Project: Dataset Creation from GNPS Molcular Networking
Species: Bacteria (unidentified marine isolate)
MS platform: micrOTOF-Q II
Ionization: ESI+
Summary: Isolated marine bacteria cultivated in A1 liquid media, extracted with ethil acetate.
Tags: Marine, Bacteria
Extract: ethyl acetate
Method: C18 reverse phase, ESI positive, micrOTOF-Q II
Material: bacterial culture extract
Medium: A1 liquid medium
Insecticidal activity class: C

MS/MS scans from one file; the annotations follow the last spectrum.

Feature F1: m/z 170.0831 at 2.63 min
80.0390 60
92.0505 151 C6H6N+ (C2H6O3 lost)
94.0606 596
95.0560 143
104.0359 45
106.0634 909 C7H8N+ (CH2O2 + H2O lost)
107.0754 140
109.0556 166
115.8500 57
120.0702 128
122.0494 26
124.0838 238
126.0826 166
134.0597 999 C8H8NO+ (2 H2O lost)
139.0513 132
152.0683 535 C8H10NO2+ (H2O lost)
153.0656 151
Feature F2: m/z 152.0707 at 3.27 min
62.0555 40
92.0483 151 C6H6N+ (C2H4O2 lost)
94.0233 166
98.0518 159
106.0201 213
108.0384 47
109.0732 180
110.0587 999 C6H8NO+ (C2H2O lost)
111.0561 108
Feature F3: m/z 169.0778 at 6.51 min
89.0341 37
113.0367 34
114.0468 52
115.0540 999 C9H7+ (C2H2N2 lost)
116.0558 142
117.0559 34
140.0477 56 C10H6N+ (CH3N lost)
141.0537 62
169.0789 181
Feature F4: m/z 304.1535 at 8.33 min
110.0836 21
118.0541 25
120.0766 26
123.0797 22
131.0661 24
200.1045 28
231.0264 21
255.0877 68
256.0932 21
262.1140 20
270.1126 184 C16H16NO3+ (CH6O lost)
271.1204 140
272.1231 36
286.1433 999 C17H20NO3+ (H2O lost)
287.1405 188
288.1349 34
302.1472 30
Feature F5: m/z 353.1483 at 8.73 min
123.0778 27
130.0676 41
259.0822 76
260.0874 35
261.0978 30
271.0910 53
272.0814 26
289.0991 32
290.1053 92
291.1124 999 C18H15N2O2+ (C2H6O2 lost)
292.1133 179
293.1269 38
303.1114 596 C19H15N2O2+ (CH6O2 lost)
304.1147 161
305.1180 25
307.1347 27
308.1157 79
321.1198 291 C19H17N2O3+ (CH4O lost)
322.1262 49
335.1432 321
336.1417 95
353.1511 525
Feature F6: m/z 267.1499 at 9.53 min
91.0517 203
93.0652 90
95.0523 32
103.0519 953 C8H7+
104.0502 69 C7H6N+
105.0603 67
106.0586 41
107.0663 47
120.0796 122 C8H10N+
121.0642 882 C8H9O+
122.0669 79
130.0692 28
131.0587 84 C8H7N2+
132.0687 338
133.0628 23
145.0699 90
146.0796 36
147.0920 999 C9H11N2+
148.0990 52
265.0630 60
Feature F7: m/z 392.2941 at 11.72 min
98.0924 50
99.0919 7
136.1128 8
348.2629 16 C25H34N+ (C2H4O lost)
349.2732 38
350.2783 12
362.2458 8
376.2607 73 C26H34NO+ (CH4 lost)
377.2686 197
378.2742 51
390.2782 21
392.2938 999 C27H38NO+ precursor
Feature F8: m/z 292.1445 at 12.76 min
101.0566 79
103.0632 61
116.0449 34
117.0573 53
119.0666 44
120.0881 47
122.0718 44 C6H8N3+
157.0939 34
248.1064 34 C17H14NO+ (CH4N2 lost)
256.1013 38
258.0990 165 C17H12N3+ (CH6O lost)
259.1100 126
263.1241 41
263.8005 38
264.1510 153 C17H18N3+ (CO lost)
265.1023 34
273.1126 202
274.1353 802 C18H16N3+ (H2O lost)
275.1348 326
276.1681 34
277.9980 41
292.1426 999 C18H18N3O+ precursor
Feature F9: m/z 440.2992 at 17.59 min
105.0678 43 C8H9+
117.0671 23
119.0842 28
145.1051 21
253.1929 39
281.2264 21
309.2177 34
327.2325 999 C22H31O2+
328.2353 191
345.2421 312 C22H33O3+ (C2H9NO3 lost)
346.2463 51
363.2476 41 C22H35O4+ (C2H7NO2 lost)
387.2454 47
440.2968 48 C24H42NO6+ precursor
Feature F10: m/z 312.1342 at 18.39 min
140.0482 129 C10H6N+
167.0623 106
185.0725 34
266.1291 999 C16H16N3O+ (CH2O2 lost)
267.1305 198
295.0614 153
312.1338 344 C17H18N3O3+ precursor
Feature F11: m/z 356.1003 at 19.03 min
154.0730 39
255.0927 183 C18H11N2+
256.0950 35
265.0850 38
278.0656 23
280.0877 54 C19H10N3+ (C2H4O3 lost)
281.0961 241
282.0997 387 C19H12N3+ (C2H2O3 lost)
283.0854 74 C19H11N2O+ (C2H3NO2 lost)
284.0869 46
291.0820 31
309.0836 44
310.0974 732 C20H12N3O+ (CH2O2 lost)
311.1048 130
312.1098 25
328.1073 470 C20H14N3O2+ (CO lost)
329.1039 83
338.0941 143 C21H12N3O2+ (H2O lost)
339.1072 30
340.2853 28
354.1314 44
356.1004 999 C21H14N3O3+ precursor
Feature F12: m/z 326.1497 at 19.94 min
140.0491 78 C10H6N+
167.0612 77 C11H7N2+
185.0741 34
280.1440 999 C17H18N3O+ (CH2O2 lost)
281.1491 235
282.1535 22
326.1501 470 C18H20N3O3+ precursor
Feature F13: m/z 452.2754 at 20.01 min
97.0602 44
98.9845 73 H4O4P+
263.1064 42
276.1139 61
280.2590 145 C18H34NO+
288.1993 60
300.1601 45
311.2578 999 C19H35O3+
312.2628 164
313.2748 79 C19H37O3+
318.2281 72
342.1126 44
343.2231 60 C15H36O6P+
391.2203 100 C19H36O6P+ (C2H7NO lost)
400.1433 44
415.2885 43
418.1436 47
434.2803 55
436.1579 59
449.3160 49
450.2791 63
452.2727 119 C21H43NO7P+ precursor
Feature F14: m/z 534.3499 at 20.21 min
107.0836 58 C8H11+
109.0603 32
121.1028 50
131.0918 52
383.3311 166 C24H47OS+
384.3444 136 C23H46NO3+
385.3302 42 C23H45O4+
401.3404 313 C24H49O2S+
402.3483 73
403.3685 57
454.3863 144 C27H52NO4+ (SO3 lost)
463.2871 999 C27H43O4S+ (H9NO3 lost)
464.2865 287
465.2846 84 C23H45O7S+ (C4H7N lost)
481.2986 265 C27H45O5S+ (2 H2O + NH3 lost)
482.3046 105
514.2964 40
518.3516 39
519.2538 36
531.3557 69
532.1594 34
532.3474 66
Feature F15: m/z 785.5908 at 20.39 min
119.0744 27
121.0967 28
275.1957 59
302.2314 24
321.2589 29
339.2939 30
354.0561 24
357.2771 999 C24H37O2+
357.7946 31
358.2836 454
360.2926 33
366.1482 26
369.1868 25
375.2894 298 C24H39O3+
376.2961 87
391.2657 27
394.2325 57
396.2650 34
397.2734 26
405.2867 28
507.2190 26
537.4102 31
Feature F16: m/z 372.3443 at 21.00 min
106.0514 23
107.0421 27
283.2645 999 C18H35O2+ (C4H11NO lost)
284.2689 161
285.2684 40
310.3104 38
315.6577 25
327.3279 21
353.1298 41
354.1811 25
354.3341 25
355.2428 21
372.3466 920 C22H46NO3+ precursor
Feature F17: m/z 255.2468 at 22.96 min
130.1579 999 C8H20N+
131.1600 120
156.1359 26
255.2437 129 C15H31N2O+ precursor
Feature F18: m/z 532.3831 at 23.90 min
146.0571 48
147.1000 51 C7H15O3+
277.2166 146 C18H29O2+
278.2281 155 C14H32NO4+
315.1809 146 C16H27O6+
316.1684 60
321.2404 141
327.1756 86
349.2213 53 C17H33O7+
359.2016 50 C18H31O7+
403.2306 766 C20H35O8+
404.2336 96
405.2472 78 C20H37O8+
423.3152 91
439.2925 49
515.3497 999 C28H51O8+ (NH3 lost)
516.3539 358
517.3525 72
518.2952 55
528.5024 67
530.2565 50
532.3809 387 C28H54NO8+ precursor
Feature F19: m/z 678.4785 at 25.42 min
107.0824 13
119.0856 16
121.0644 31 C8H9O+
133.0877 23
283.1659 12
291.2342 53
292.2398 16
309.1880 37 C14H29O7+
317.2397 22
335.2527 52 C21H35O3+
353.2195 13
403.2248 11
423.3069 13
441.2666 12
535.3099 43 C26H47O11+
536.3176 12
617.4230 16
661.4491 433 C35H65O11+ (NH3 lost)
662.4540 230
663.4528 60
676.4617 14
678.4757 999 C35H68NO11+ precursor
Feature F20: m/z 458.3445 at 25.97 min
103.0505 21
105.0671 29
121.0648 70 C8H9O+
133.0839 70
271.1564 34
291.2300 169
292.2353 39
315.1790 999 C16H27O6+
316.1812 138
335.2576 28
441.3200 229 C25H45O6+ (NH3 lost)
442.3188 58 C24H44NO6+ (CH4 lost)
Feature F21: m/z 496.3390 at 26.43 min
98.9876 40
109.0984 23
130.0391 757
131.0419 27
322.2495 25
324.3282 80 C21H42NO+
325.3130 40
355.3205 999 C22H43O3+
355.7532 20
356.3206 196
357.3221 51
359.1295 26
435.2828 32
478.3430 31
479.3528 32
494.5307 30
Feature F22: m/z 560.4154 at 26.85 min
105.0629 54
121.0637 117 C8H9O+
131.0659 65
291.2284 452 C19H31O2+
292.2477 54 C15H34NO4+
305.2476 209 C20H33O2+
315.1845 73
335.2506 112
349.2728 111
350.2652 54
359.2029 54 C18H31O7+
399.2314 173
403.2279 674 C20H35O8+
404.2307 160
417.2404 79
423.3199 59
455.3392 58 C26H47O6+
525.3772 102 C30H53O7+ (H2O + NH3 lost)
543.3885 999 C30H55O8+ (NH3 lost)
544.3919 426
558.3707 67
560.4108 572 C30H58NO8+ precursor
Feature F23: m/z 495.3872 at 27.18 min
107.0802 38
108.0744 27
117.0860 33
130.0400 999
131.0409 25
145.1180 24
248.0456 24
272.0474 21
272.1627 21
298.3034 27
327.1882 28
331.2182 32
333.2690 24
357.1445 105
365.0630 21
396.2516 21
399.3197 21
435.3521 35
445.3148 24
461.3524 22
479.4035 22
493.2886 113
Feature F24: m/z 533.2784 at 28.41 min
405.1340 27
406.1400 20
419.1505 82
420.1507 44
421.1547 11
433.1541 504 C28H21N2O3+
434.1562 175
435.1603 31
437.1223 19
447.1674 46 C29H23N2O3+ (C6H14 lost)
448.1711 17
475.1968 13
477.2145 36 C31H29N2O3+ (C4H8 lost)
478.2210 13
489.2147 11
533.2784 999 C35H37N2O3+ precursor
Feature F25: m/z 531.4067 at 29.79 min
105.0004 999 C3H5O2S+
111.1154 37 C8H15+
123.0085 43
141.1115 61
273.1855 137
291.1998 121 C15H31O3S+
345.2068 539 C18H33O4S+
346.2163 53
357.1470 82
363.2195 84 C18H35O5S+
391.2193 29
402.2203 29
436.8795 20
528.5223 36
529.3802 49
529.5296 31
531.4105 217 C30H59O5S+ precursor

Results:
F1 (170.0831): Ion formula C8H12NO3+; adduct and structure open.
F2 (152.0707): C8H10NO2+; most likely C8H9NO2 as [M+H]+. No structure assigned.
Chance of each structure for C8H9NO2 [M+H]+: 3-Acetamidophenol, CC(=O)Nc1cccc(O)c1: 0.21; not listed: 0.79
F3 (169.0778): C11H9N2+; most likely C11H8N2 as [M+H]+. No structure assigned. Class: Indoles and derivatives.
Chance of each structure for C11H8N2 [M+H]+: Norharman, c1ccc2c(c1)[nH]c1cnccc12: 0.06; Carboline, c1ccc2c(c1)[nH]c1ncccc12: 0.05; not listed: 0.89
F4 (304.1535): C17H22NO4+; most likely C17H21NO4 as [M+H]+. No structure assigned.
Chance of each structure for C17H21NO4 [M+H]+: Hydromorphinol, CN1CCC23c4c5ccc(O)c4OC2C(O)CCC3(O)C1C5: 0.24; not listed: 0.76
F5 (353.1483): C20H21N2O4+; most likely C20H20N2O4 as [M+H]+. No structure assigned.
F6 (267.1499): The ion is best explained as C17H19N2O+.
F7 (392.2941): Ion formula C27H38NO+; adduct and structure open. This ion alone may not settle the call.
F8 (292.1445): C18H18N3O+; most likely C18H17N3O as [M+H]+. No structure assigned.
F9 (440.2992): C24H42NO6+; most likely C24H38O6 as [M+NH4]+. No structure assigned. Class: Steroids and steroid derivatives.
F10 (312.1342): C17H18N3O3+; most likely C17H17N3O3 as [M+H]+. No structure assigned.
Chance of each structure for C17H17N3O3 [M+H]+: CC(C)C(NC(=O)c1cc2c(cn1)[nH]c1ccccc12)C(=O)O: 0.46; not listed: 0.54
F11 (356.1003): C21H14N3O3+; most likely C21H13N3O3 as [M+H]+. No structure assigned.
Chance of each structure for C21H13N3O3 [M+H]+: O=C(O)c1cc2c([nH]c3ccccc32)c(=O)c(-c2c[nH]c3ccccc23)n1: 0.33; Pityriacitrin B, O=C(O)c1cc2c([nH]c3ccccc32)c(C(=O)c2c[nH]c3ccccc23)n1: 0.04; not listed: 0.63
F12 (326.1497): C18H20N3O3+; most likely C18H19N3O3 as [M+H]+. No structure assigned.
Chance of each structure for C18H19N3O3 [M+H]+: CC(C)CC(NC(=O)c1cc2c(cn1)[nH]c1ccccc12)C(=O)O: 0.09; CCC(C)C(NC(=O)c1cc2c(cn1)[nH]c1ccccc12)C(=O)O: 0.05; not listed: 0.86
F13 (452.2754): LPE 16:1, C21H42NO7P, [M+H]+; lysophosphatidylethanolamine by its class-specific fragments.
F14 (534.3499): C27H52NO7S+; most likely C27H48O7S as [M+NH4]+. No structure assigned. Class: Steroids and steroid derivatives.
F15 (785.5908): Ion formula C48H81O8+; adduct and structure open.
Chance of each structure for C24H40O4 [2M+H]+: Deoxycholic acid, CC(CCC(=O)O)C1CCC2C3CCC4CC(O)CCC4(C)C3CC(O)C12C: 0.30; ChenoDeoxyCholic acid, CC(CCC(=O)O)C1CCC2C3C(O)CC4CC(O)CCC4(C)C3CCC12C: 0.11; Hyodeoxycholic acid, CC(CCC(=O)O)C1CCC2C3CC(O)C4CC(O)CCC4(C)C3CCC12C: 0.08; CC(CCC(=O)O)C1CCC2C3CCC4CC(O)CCC4(C)C3C(O)CC12C: 0.06; Isodeoxycholic acid, CC(CCC(=O)O)C1CCC2C3C(O)CC4CCCCC4(C)C3CC(O)C12C: 0.05; not listed: 0.40
F16 (372.3443): Ion formula C22H46NO3+; adduct and structure open.
F17 (255.2468): C15H31N2O+; most likely C15H30N2O as [M+H]+. No structure assigned.
Chance of each structure for C15H30N2O [M+H]+: 1,1-dibutyl-3-cyclohexylurea, CCCCN(CCCC)C(=O)NC1CCCCC1: 0.12; 3-cyclohexyl-1,1-bis(2-methylpropyl)urea, CC(C)CN(CC(C)C)C(=O)NC1CCCCC1: 0.05; not listed: 0.83
F18 (532.3831): Ion formula C28H54NO8+; adduct and structure open.
F19 (678.4785): C35H68NO11+; most likely C35H64O11 as [M+NH4]+. No structure assigned.
Chance of each structure for C35H64O11 [M+NH4]+: CCCCCCCCCc1ccc(OCCOCCOCCOCCOCCOCCOCCOCCOCCOCCO)cc1: 0.49; CC(C)CCCCCCc1ccc(OCCOCCOCCOCCOCCOCCOCCOCCOCCOCCO)cc1: 0.04; CCCCCCCCCc1ccccc1OCCOCCOCCOCCOCCOCCOCCOCCOCCOCCO: 0.04; CC(C)C(C)CC(C)(C)c1ccc(OCCOCCOCCOCCOCCOCCOCCOCCOCCOCCO)cc1: 0.04; CCCCCCC(C)(C)c1ccc(OCCOCCOCCOCCOCCOCCOCCOCCOCCOCCO)cc1: 0.04; not listed: 0.35
F20 (458.3445): C25H48NO6+; most likely C25H44O6 as [M+NH4]+. No structure assigned.
Chance of each structure for C25H44O6 [M+NH4]+: CCCCCCC(C)(C)c1ccc(OCCOCCOCCOCCOCCO)cc1: 0.26; CCCCCCCCCc1ccc(OCCOCCOCCOCCOCCO)cc1: 0.11; CCCCCC(C)(CC)c1ccc(OCCOCCOCCOCCOCCO)cc1: 0.04; not listed: 0.59
F21 (496.3390): lysophosphatidylethanolamine; LPE 19:0; C24H50NO7P; [M+H]+.
F22 (560.4154): C30H58NO8+; most likely C30H54O8 as [M+NH4]+. No structure assigned.
F23 (495.3872): Ion formula C26H55O8+; adduct and structure open. This ion alone may not settle the call.
F24 (533.2784): Level 2: 2-Anilino-3-methyl-6-(dibutylamino)fluoran | C35H36N2O3 | [M+H]+ | CCCCN(CCCC)c1ccc2c(c1)Oc1cc(C)c(Nc3ccccc3)cc1C21OC(=O)c2ccccc21
F25 (531.4067): [M+H]+ of C30H58O5S; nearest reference CCCCCCCCCCCCOC(=O)CCSCCC(=O)OCCCCCCC(O)CCCCC, or a close isomer. Chain, branch and double-bond positions are not determined.
